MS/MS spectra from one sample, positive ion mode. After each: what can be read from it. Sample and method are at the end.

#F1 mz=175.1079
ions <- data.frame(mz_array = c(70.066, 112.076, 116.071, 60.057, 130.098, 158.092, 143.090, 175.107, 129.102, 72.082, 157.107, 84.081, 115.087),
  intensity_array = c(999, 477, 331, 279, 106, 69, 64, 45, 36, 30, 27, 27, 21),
  annotation = c("C4H8N+", "C6H10NO+", "C5H10NO2+", NA, NA, NA, NA, "C7H15N2O3+ precursor", NA, NA, NA, NA, NA))
Identity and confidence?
Likely formula C7H14N2O3 ([M+H]+, ion C7H15N2O3+). Class: Carboxylic acids and derivatives. RT = 0.3 min

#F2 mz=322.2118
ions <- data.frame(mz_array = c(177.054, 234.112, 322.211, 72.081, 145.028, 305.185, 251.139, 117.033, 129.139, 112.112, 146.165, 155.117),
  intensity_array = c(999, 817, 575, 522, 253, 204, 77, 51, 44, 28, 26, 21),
  annotation = c("C10H9O3+", "C13H16NO3+", "C17H28N3O3+ precursor", "C4H10N+", "C9H5O2+", "C17H25N2O3+", "C13H19N2O3+", "C8H5O+", "C7H17N2+", NA, NA, NA))
Annotation?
Likely formula C17H27N3O3 ([M+H]+, ion C17H28N3O3+). RT = 0.6 min.
Possible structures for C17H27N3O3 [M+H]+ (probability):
- 0.18 COc1cc(C=CC(=O)NCCCNCCCCN)ccc1O (in silico)
- 0.16 COc1cc(C=CC(=O)NCCCCNCCCN)ccc1O
- 0.66 other

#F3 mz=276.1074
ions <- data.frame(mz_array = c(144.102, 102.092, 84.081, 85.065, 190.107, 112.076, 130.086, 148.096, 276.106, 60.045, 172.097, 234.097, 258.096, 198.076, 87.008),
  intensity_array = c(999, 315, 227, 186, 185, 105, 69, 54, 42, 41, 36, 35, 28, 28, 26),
  annotation = c("C7H14NO2+", "C5H12NO+", "C5H10N+", "C5H9O+", "C8H16NO4+", "C6H10NO+", "C6H12NO2+", "C6H14NO3+", "C11H18NO7+ precursor", "C2H6NO+", NA, NA, NA, NA, NA))
Identity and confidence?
Likely formula C11H17NO7 ([M+H]+, ion C11H18NO7+). Class: Carboxylic acids and derivatives. RT = 0.7 min

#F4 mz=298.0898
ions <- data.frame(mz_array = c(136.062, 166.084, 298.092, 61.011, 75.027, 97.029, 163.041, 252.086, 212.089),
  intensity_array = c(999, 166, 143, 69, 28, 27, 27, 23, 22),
  annotation = c("C4H10NO4+", "C7H13NNaO2+", "C11H17NNaO7+ precursor", NA, NA, NA, NA, NA, NA))
Annotation?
Likely formula C11H17NO7 ([M+Na]+, ion C11H17NNaO7+). Class: Carboxylic acids and derivatives. Another ion of the same compound would help confirm this. RT = 0.7 min

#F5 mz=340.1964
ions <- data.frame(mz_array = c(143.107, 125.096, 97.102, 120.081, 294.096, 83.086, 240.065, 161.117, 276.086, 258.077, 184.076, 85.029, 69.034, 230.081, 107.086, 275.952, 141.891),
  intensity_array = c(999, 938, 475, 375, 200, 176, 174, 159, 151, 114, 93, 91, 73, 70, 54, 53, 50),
  annotation = c("C8H15O2+", "C8H13O+", "C7H13+", NA, NA, "C6H11+", NA, "C8H17O3+", NA, NA, "C12H10NO+", "C4H5O2+", "C4H5O+", NA, "C8H11+", NA, NA))
Annotation?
Composition C14H30NO8+; not identified further. Class: Fatty Acyls. RT = 1.3 min

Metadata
Species: Solanum tuberosum
Mass spectrometer: Orbitrap
Material: tuber skin (periderm)
Extract: methanol with 1% acetic acid
Accession: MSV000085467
